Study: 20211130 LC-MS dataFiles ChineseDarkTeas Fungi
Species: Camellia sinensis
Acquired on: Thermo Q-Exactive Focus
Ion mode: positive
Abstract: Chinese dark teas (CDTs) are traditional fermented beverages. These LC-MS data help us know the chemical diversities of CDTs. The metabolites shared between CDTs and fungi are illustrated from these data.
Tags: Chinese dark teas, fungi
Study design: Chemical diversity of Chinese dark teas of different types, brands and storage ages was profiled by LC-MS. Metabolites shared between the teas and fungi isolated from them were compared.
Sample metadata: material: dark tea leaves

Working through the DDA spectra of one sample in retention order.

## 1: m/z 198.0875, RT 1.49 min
strong (>30%): 110.0715 [C5H8N3+ histidine immonium]
medium (5-30%): 95.0606 [C5H7N2+] 152.0821 [C7H10N3O+] 156.0771 [C6H10N3O2+] 180.0774 [C8H10N3O2+] 198.0875 [precursor]
weak (<5%): 83.0606
Annotation: [M+H]+, C8H11N3O3, CC(=O)NC(Cc1cnc[nH]1)C(=O)O, N-Acetylhistidine [level 2] A positional isomer or stereoisomer could give the same spectrum. Compound class: Organic acids and derivatives / Carboxylic acids and derivatives.

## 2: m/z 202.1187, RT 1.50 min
strong (>30%): 60.0448 [C2H6NO+] 95.0606 [C5H7N2+] 131.0818 [C5H11N2O2+] 154.0978 [C7H12N3O+] 202.1188 [precursor]
medium (5-30%): 72.0445 [C3H6NO+] 83.0605 [C4H7N2+] 96.0447 [C5H6NO+] 113.0710 [C5H9N2O+]
weak (<5%): 68.0499 [C4H6N+] 84.0447 125.0753 184.1088 [C8H14N3O2+]
Annotation: Composition C8H16N3O3+; not identified further. (p = 0.97).
Possible structures for C8H17N3O4 [M+H-H2O]+ (probability): CC(N)C(=O)NC(CO)C(O)C(N)C=O 13% | CC(N)C(=O)NC1COC(O)C(N)C1O 5% | not listed 82%

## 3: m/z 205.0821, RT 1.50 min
strong (>30%): 70.0290 [C3H4NO+] 74.0239 [C2H4NO2+] 90.0552 [C3H8NO2+] 159.0768 [C6H11N2O3+] 205.0825 [precursor]
medium (5-30%): 88.0395 [C3H6NO2+] 187.0715 [C7H11N2O4+]
weak (<5%): 141.0660 [C6H9N2O2+]
Annotation: Ion C7H13N2O5+, likely [M+H]+ of C7H12N2O5; structure open. (p = 0.97).
Possible structures for C7H12N2O5 [M+H]+ (probability): beta-aspartyl-alanine, CC(NC(=O)CC(N)C(=O)O)C(=O)O 38% | aspartylalanine, CC(NC(=O)C(N)CC(=O)O)C(=O)O 14% | Ala-asp, CC(N)C(=O)NC(CC(=O)O)C(=O)O 3% | not listed 45%

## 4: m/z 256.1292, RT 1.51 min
strong (>30%): 70.0654 [C4H8N+] 159.0765 [C6H11N2O3+] 256.1292 [precursor]
medium (5-30%): 68.0497 [C4H6N+] 84.0447 [C4H6NO+] 110.0603 [C6H8NO+] 114.0554 [C5H8NO2+] 124.0394 [C6H6NO2+] 130.0502 [C5H8NO3+] 142.0507 [C6H8NO3+] 211.1078 [C10H15N2O3+] 239.1030 [C11H15N2O4+]
weak (<5%): 54.0722 96.0440 [C5H6NO+] 179.9303
Annotation: Ion C11H18N3O4+; neutral C11H17N3O4, RDBE 5; structure open.

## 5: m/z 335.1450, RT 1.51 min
strong (>30%): 275.1239 [C11H19N2O6+] 299.1239 [C13H19N2O6+] 317.1343 [C13H21N2O7+] 335.1456 [precursor]
medium (5-30%): 74.0603 [C3H8NO+] 82.0655 [C5H8N+] 106.0653 [C7H8N+] 110.0604 [C6H8NO+] 134.0605 [C8H8NO+] 135.0440 [C8H7O2+] 152.0714 [C8H10NO2+] 281.1143 [C13H17N2O5+]
Annotation: Ion C13H23N2O8+, likely [M+H]+ of C13H22N2O8; structure open. (p = 0.74).
Possible structures for C13H22N2O8 [M+H]+ (probability): 5,7-Di-N-acetyl-legionaminic acid, CC(=O)NC(C(C)O)C1OC(O)(C(=O)O)CC(O)C1NC(C)=O 43% | 5,7-diacetamido-4,6,8-trihydroxy-2-oxononanoic acid, CC(=O)NC(C(C)O)C(O)C(NC(C)=O)C(O)CC(=O)C(=O)O 5% | CC(O)C(NC(=O)CCCC(=O)NC(C(=O)O)C(C)O)C(=O)O 4% | 5,7-diacetamido-2,4,6,8-tetrahydroxynon-2-enoic acid, CC(=O)NC(C(C)O)C(O)C(NC(C)=O)C(O)C=C(O)C(=O)O 3% | not listed 45%

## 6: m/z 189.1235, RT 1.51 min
strong (>30%): 70.0654 [C4H8N+] 84.0810 [C5H10N+] 112.0759 [C6H10NO+] 126.0916 [C7H12NO+] 189.1236 [precursor]
medium (5-30%): 129.1023 [C6H13N2O+] 130.0868 [C6H12NO2+] 172.0969 [C8H14NO3+]
Annotation: Ion C8H17N2O3+, likely [M+H]+ of C8H16N2O3; structure open. (p = 0.94).
Possible structures for C8H16N2O3 [M+H]+ (probability): CC(=O)NCCCC(N)CC(=O)O 16% | N-alpha-acetyllysine, CC(=O)NC(CCCCN)C(=O)O 11% | not listed 73%

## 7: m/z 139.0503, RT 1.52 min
strong (>30%): 121.0399 [C6H5N2O+] 139.0505 [precursor]
medium (5-30%): 93.0450 [C5H5N2+] 95.0606 [C5H7N2+]
weak (<5%): 68.0497 [C4H6N+]
Annotation: Level 2: Urocanic acid | C6H6N2O2 | [M+H]+ | O=C(O)C=Cc1cnc[nH]1

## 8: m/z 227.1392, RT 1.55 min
strong (>30%): 227.1392 [precursor]
medium (5-30%): 70.0653 [C4H8N+] 84.0446 [C4H6NO+] 116.0708 [C5H10NO2+] 135.0921 [C8H11N2+] 149.1074 [C9H13N2+]
weak (<5%): 55.9549 88.9893
Annotation: Composition C11H19N2O3+; not identified further. (p = 0.98).
Possible structures for C11H18N2O3 [M+H]+ (probability): Cc1nc(C)c(CC(O)C(O)CO)nc1C (in silico) 13% | not listed 87%

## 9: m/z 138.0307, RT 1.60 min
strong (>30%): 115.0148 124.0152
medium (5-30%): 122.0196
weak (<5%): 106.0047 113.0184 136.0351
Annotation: Not annotated.

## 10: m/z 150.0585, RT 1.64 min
strong (>30%): 56.0500 [C3H6N+] 61.0110 [C2H5S+] 104.0530 [C4H10NS+] 133.0320 [C5H9O2S+]
medium (5-30%): 74.0239 [C2H4NO2+] 74.0602 [C3H8NO+] 87.0265 [C4H7S+] 102.0552 [C4H8NO2+] 150.0587 [precursor]
weak (<5%): 84.0445 [C4H6NO+] 122.0196
Annotation: C5H11NO2S, seen as [M+H]+. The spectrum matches Methionine, CSCCC(N)C(=O)O (MSI level 2). Regioisomers cannot be ruled out by MS2.

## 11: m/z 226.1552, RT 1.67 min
strong (>30%): 125.0711 [C6H9N2O+] 209.1286 [C11H17N2O2+] 226.1554 [precursor]
medium (5-30%): 70.0654 [C4H8N+] 84.0810 [C5H10N+] 84.9601 154.0739 [C7H10N2O2+•] 184.9516 202.9624
weak (<5%): 112.0758 [C6H10NO+] 181.1339 [C10H17N2O+]
Annotation: Ion C11H20N3O2+, likely [M+H]+ of C11H19N3O2; structure open. Class: Carboxylic acids and derivatives. (p = 0.81).
Possible structures for C11H19N3O2 [M+H]+ (probability): NCCCCC1NC(=O)C2CCCN2C1=O 30% | not listed 70%

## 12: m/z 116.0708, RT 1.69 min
strong (>30%): 70.0654 [C4H8N+ pyrrolinium (proline/pyrrolidine immonium)]
medium (5-30%): 56.9653 116.0709 [precursor]
Annotation: Proline, O=C(O)C1CCCN1; C5H9NO2, [M+H]+. No standard was run. Class: Carboxylic acids and derivatives. (p = 0.92).
Possible structures for C5H9NO2 [M+H]+ (probability): Proline, O=C(O)C1CCCN1 92% | not listed 8%

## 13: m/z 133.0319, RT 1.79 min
strong (>30%): 61.0111 [C2H5S+] 87.0265 [C4H7S+] 133.0321 [precursor]
medium (5-30%): 85.0107 [C4H5S+] 85.0285 [C4H5O2+]
weak (<5%): 57.0339 [C3H5O+] 105.0370
Annotation: Composition C5H9O2S+; not identified further. (p = 1.00)

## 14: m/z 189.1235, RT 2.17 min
strong (>30%): 70.0654 [C4H8N+] 84.0809 [C5H10N+] 112.0759 [C6H10NO+] 189.1236 [precursor]
medium (5-30%): 126.0917 [C7H12NO+] 129.1024 [C6H13N2O+] 130.0862 [C6H12NO2+] 172.0970 [C8H14NO3+]
Annotation: Ion C8H17N2O3+, likely [M+H]+ of C8H16N2O3; structure open. (p = 0.94).
Possible structures for C8H16N2O3 [M+H]+ (probability): CC(=O)NCCCC(N)CC(=O)O 16% | N-alpha-acetyllysine, CC(=O)NC(CCCCN)C(=O)O 11% | not listed 73%

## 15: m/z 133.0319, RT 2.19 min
strong (>30%): 61.0110 [C2H5S+] 87.0265 [C4H7S+] 133.0320 [precursor]
medium (5-30%): 58.9954 [C2H3S+] 85.0109 [C4H5S+] 85.0286 [C4H5O2+] 105.0006 [C3H5O2S+]
weak (<5%): 53.0391 57.0339 74.9901 75.0265 77.0058 [C2H5OS+] 105.0371 [C4H9OS+]
Annotation: Composition C5H9O2S+; not identified further. (p = 1.00)

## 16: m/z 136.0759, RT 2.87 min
strong (>30%): 91.0545 [C7H7+] 119.0494 [C8H7O+] 136.0759 [precursor]
medium (5-30%): 122.0195
weak (<5%): 107.0492 [C7H7O+] 118.0653 [C8H8N+]
Annotation: Composition C8H10NO+; not identified further. Possibly formed in the source. (p = 1.00)

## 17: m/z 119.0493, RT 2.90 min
strong (>30%): 68.9524 91.0545 [C7H7+] 119.0495 [precursor]
medium (5-30%): 65.0390 [C5H5+] 101.0254
weak (<5%): 99.0034 100.9993
Annotation: Composition C8H7O+; not identified further. Possibly formed in the source. (p = 0.99)

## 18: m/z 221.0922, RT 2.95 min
strong (>30%): 130.0656 [C9H8N+] 158.0601 [C10H8NO+] 175.0867 [C10H11N2O+]
medium (5-30%): 132.0447 [C8H6NO+] 157.0762 [C10H9N2+] 169.9916 221.0926 [precursor]
weak (<5%): 72.9272
Annotation: Ion C11H13N2O3+, likely [M+H]+ of C11H12N2O3; structure open. (p = 0.96).
Possible structures for C11H12N2O3 [M+H]+ (probability): Oxindolylalanine, NC(CC1C(=O)Nc2ccccc21)C(=O)O 38% | O=C(O)C1CC2c3ccccc3NOC2N1 4% | 2-(3-amino-2-oxo-3,4-dihydro-1H-quinolin-4-yl)acetic acid, NC1C(=O)Nc2ccccc2C1CC(=O)O 4% | O=C(O)C1CC2(O)c3ccccc3NC2N1 3% | not listed 51%

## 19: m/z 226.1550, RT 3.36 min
strong (>30%): 125.0712 [C6H9N2O+] 209.1287 [C11H17N2O2+] 226.1553 [precursor]
medium (5-30%): 70.0654 [C4H8N+] 84.0808 [C5H10N+] 154.0740 [C7H10N2O2+•] 202.9617
weak (<5%): 69.9703 84.9597 153.0668 [C7H9N2O2+] 181.1335 184.9529
Annotation: Ion C11H20N3O2+, likely [M+H]+ of C11H19N3O2; structure open. Class: Carboxylic acids and derivatives. (p = 0.82).
Possible structures for C11H19N3O2 [M+H]+ (probability): NCCCCC1NC(=O)C2CCCN2C1=O 30% | not listed 70%

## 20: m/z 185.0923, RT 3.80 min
strong (>30%): 70.0654 [C4H8N+] 185.0924 [precursor]
medium (5-30%): 60.0448 [C2H6NO+] 84.9599 98.0602 [C5H8NO+] 139.0867 [C7H11N2O+] 157.0974 [C7H13N2O2+]
weak (<5%): 116.9720 117.9801
Annotation: Composition C8H13N2O3+; not identified further. Class: Carboxylic acids and derivatives. (p = 1.00).
Possible structures for C8H12N2O3 [M+H]+ (probability): O=C1NC(CO)C(=O)N2CCCC12 47% | not listed 53%

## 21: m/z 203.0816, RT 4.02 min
strong (>30%): 130.0654 [C9H8N+] 157.0762 [C10H9N2+] 203.0818 [precursor]
Annotation: Composition C11H11N2O2+; not identified further. (p = 1.00)

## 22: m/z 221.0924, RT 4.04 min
strong (>30%): 130.0655 [C9H8N+] 132.0447 [C8H6NO+] 157.0761 [C10H9N2+] 158.0603 [C10H8NO+] 175.0870 [C10H11N2O+] 203.0820 [C11H11N2O2+] 221.0915 [precursor]
weak (<5%): 90.9768 204.0657
Annotation: Ion C11H13N2O3+, likely [M+H]+ of C11H12N2O3; structure open. Class: Indoles and derivatives. (p = 0.95).
Possible structures for C11H12N2O3 [M+H]+ (probability): Oxindolylalanine, NC(CC1C(=O)Nc2ccccc21)C(=O)O 37% | O=C(O)C1CC2c3ccccc3NOC2N1 4% | 2-(3-amino-2-oxo-3,4-dihydro-1H-quinolin-4-yl)acetic acid, NC1C(=O)Nc2ccccc2C1CC(=O)O 4% | O=C(O)C1CC2(O)c3ccccc3NC2N1 3% | not listed 52%
